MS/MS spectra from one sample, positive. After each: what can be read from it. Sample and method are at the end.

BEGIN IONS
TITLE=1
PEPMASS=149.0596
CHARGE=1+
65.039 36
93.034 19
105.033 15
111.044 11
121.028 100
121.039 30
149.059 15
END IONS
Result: The ion is C9H9O2+. Retention time: 1041 s. CE 40.
Peak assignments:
149.059 C9H9O2+ precursor
121.028 C7H5O2+ loss of C2H4
111.044 C6H7O2+ loss of C3H2
105.033 C7H5O+ loss of C2H4O
93.034 C6H5O+ loss of C3H4O
65.039 C5H5+ loss of C4H4O2
Ranked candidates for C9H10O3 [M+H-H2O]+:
Ethyl salicylate, CCOC(=O)c1ccccc1O (0.20)
2-Ethoxybenzoic acid, CCOc1ccccc1C(=O)O (0.03)
other (0.77)

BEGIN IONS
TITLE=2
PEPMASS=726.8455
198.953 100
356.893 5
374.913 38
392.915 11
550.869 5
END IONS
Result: Unknown. Retention time: 1039 s. CE 40.

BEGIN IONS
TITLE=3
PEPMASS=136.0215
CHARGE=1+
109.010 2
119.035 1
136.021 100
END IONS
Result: The ion is C7H6NS+. Retention time: 1040 s. CE 40.
Peak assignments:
136.021 C7H6NS+ precursor
109.010 C6H5S+ loss of HCN

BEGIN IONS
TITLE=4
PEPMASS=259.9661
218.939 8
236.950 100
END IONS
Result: No annotation. Retention time: 1042 s. CE 40.

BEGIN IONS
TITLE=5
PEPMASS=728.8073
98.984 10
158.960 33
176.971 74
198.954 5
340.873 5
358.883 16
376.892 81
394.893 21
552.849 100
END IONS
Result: No confident match or formula. Retention time: 1044 s. CE 40.

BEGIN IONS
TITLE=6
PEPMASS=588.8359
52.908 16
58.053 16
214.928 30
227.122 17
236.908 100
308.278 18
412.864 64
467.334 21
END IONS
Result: Unknown. Retention time: 1045 s. CE 40.

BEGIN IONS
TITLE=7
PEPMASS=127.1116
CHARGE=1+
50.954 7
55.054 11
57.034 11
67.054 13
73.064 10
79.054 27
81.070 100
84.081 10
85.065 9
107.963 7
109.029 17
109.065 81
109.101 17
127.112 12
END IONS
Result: The ion is C8H15O+. Retention time: 1045 s. CE 40.
Peak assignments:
127.112 C8H15O+ precursor
109.101 C8H13+ loss of H2O
85.065 C5H9O+ loss of C3H6
81.070 C6H9+ loss of C2H6O
79.054 C6H7+ loss of C2H8O
73.064 C4H9O+ loss of C4H6
67.054 C5H7+ loss of C3H8O
57.034 C3H5O+ loss of C5H10
55.054 C4H7+ loss of C4H8O

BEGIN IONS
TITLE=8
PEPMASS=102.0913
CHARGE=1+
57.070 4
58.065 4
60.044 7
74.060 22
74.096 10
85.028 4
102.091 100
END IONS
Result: The ion is C5H12NO+. Retention time: 1039 s. CE 40.
Peak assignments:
102.091 C5H12NO+ precursor
74.096 C4H12N+ loss of CO
74.060 C3H8NO+ loss of C2H4
60.044 C2H6NO+ loss of C3H6
58.065 C3H8N+ loss of C2H4O
57.070 C4H9+ loss of CH3NO

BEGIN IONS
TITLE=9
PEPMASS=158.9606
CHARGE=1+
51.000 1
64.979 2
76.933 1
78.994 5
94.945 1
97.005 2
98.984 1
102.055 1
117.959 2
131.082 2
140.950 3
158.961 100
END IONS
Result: The ion is CH5O5P2+. This ion alone may not settle the call. Retention time: 1046 s. CE 40.
Peak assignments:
158.961 CH5O5P2+ precursor
140.950 CH3O4P2+ loss of H2O

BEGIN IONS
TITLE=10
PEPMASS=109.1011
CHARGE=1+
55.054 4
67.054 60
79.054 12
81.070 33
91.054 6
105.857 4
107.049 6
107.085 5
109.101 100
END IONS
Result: The ion is C8H13+. Retention time: 1046 s. CE 40.
Peak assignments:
109.101 C8H13+ precursor
81.070 C6H9+ loss of C2H4
79.054 C6H7+ loss of C2H6
67.054 C5H7+ loss of C3H6
55.054 C4H7+ loss of C4H6

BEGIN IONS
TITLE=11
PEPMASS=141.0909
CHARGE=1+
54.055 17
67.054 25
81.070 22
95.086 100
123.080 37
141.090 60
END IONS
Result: Likely formula C8H12O2 ([M+H]+, ion C8H13O2+). Retention time: 1041 s. CE 40.
Peak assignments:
141.090 C8H13O2+ precursor
123.080 C8H11O+ loss of H2O
95.086 C7H11+ loss of CH2O2
81.070 C6H9+ loss of C2H4O2
67.054 C5H7+ loss of C3H6O2

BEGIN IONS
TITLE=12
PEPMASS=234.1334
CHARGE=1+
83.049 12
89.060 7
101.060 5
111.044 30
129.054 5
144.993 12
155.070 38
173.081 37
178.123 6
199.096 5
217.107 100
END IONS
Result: The ion is C10H20NO5+. Retention time: 1042 s. CE 40.
Peak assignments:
217.107 C10H17O5+ loss of NH3
199.096 C10H15O4+ loss of H2O + NH3
173.081 C8H13O4+ loss of C2H7NO
155.070 C8H11O3+ loss of C2H9NO2
129.054 C6H9O3+
111.044 C6H7O2+
101.060 C5H9O2+
89.060 C4H9O2+
83.049 C5H7O+

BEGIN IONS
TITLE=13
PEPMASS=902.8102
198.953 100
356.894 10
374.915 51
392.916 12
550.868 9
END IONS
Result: Unknown. Retention time: 1041 s. CE 40.

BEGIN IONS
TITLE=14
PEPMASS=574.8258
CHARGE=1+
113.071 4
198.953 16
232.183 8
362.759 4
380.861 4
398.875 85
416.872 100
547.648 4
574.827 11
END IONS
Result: Unknown. Retention time: 1041 s. CE 40.

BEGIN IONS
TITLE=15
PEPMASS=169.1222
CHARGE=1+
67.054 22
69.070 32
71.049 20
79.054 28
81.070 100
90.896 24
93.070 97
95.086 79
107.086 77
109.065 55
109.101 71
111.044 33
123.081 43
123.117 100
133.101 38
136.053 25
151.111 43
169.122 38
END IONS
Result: Likely formula C10H16O2 ([M+H]+, ion C10H17O2+). Retention time: 1046 s. CE 40.
Peak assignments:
169.122 C10H17O2+ precursor
151.111 C10H15O+ loss of H2O
133.101 C10H13+ loss of 2 H2O
123.117 C9H15+ loss of CH2O2
123.081 C8H11O+ loss of C2H6O
111.044 C6H7O2+ loss of C4H10
109.101 C8H13+ loss of C2H4O2
109.065 C7H9O+ loss of C3H8O
107.086 C8H11+ loss of C2H6O2
95.086 C7H11+ loss of C3H6O2
93.070 C7H9+ loss of C3H8O2
81.070 C6H9+ loss of C4H8O2
79.054 C6H7+ loss of C4H10O2
71.049 C4H7O+ loss of C6H10O
69.070 C5H9+
67.054 C5H7+

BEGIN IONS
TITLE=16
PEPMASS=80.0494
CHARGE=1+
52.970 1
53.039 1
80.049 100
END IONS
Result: The ion is C5H6N+. Possibly formed in the source. Retention time: 1040 s. CE 40.
Peak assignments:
80.049 C5H6N+ precursor
53.039 C4H5+ loss of HCN

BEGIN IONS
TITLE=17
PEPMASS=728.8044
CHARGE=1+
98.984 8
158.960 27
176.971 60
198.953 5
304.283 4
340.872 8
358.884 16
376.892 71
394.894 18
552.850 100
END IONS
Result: No confident match or formula. Retention time: 1045 s. CE 40.

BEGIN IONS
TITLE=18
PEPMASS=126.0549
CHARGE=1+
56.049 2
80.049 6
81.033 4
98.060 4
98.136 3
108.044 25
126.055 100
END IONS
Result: Likely formula C6H7NO2 ([M+H]+, ion C6H8NO2+). Retention time: 1040 s. CE 40.
Peak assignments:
126.055 C6H8NO2+ precursor
108.044 C6H6NO+ loss of H2O
98.060 C5H8NO+ loss of CO
81.033 C5H5O+ loss of CH3NO
80.049 C5H6N+ loss of CH2O2
56.049 C3H6N+ loss of C3H2O2
Ranked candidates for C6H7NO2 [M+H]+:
4-Aminocatechol, Nc1ccc(O)c(O)c1 (0.07)
3-aminobenzene-1,2-diol, Nc1cccc(O)c1O (0.03)
4-aminobenzene-1,3-diol, Nc1ccc(O)cc1O (0.03)
other (0.87)

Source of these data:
Instrument: Thermo Q Exactive HF-X Orbitrap
This injection: method: data-dependent MS/MS, positive mode; run type: pooled QC; material: Brain; chromatography: HILIC; SeQuant ZIC- pHILIC (150 x 2.1mm,5um)
Study: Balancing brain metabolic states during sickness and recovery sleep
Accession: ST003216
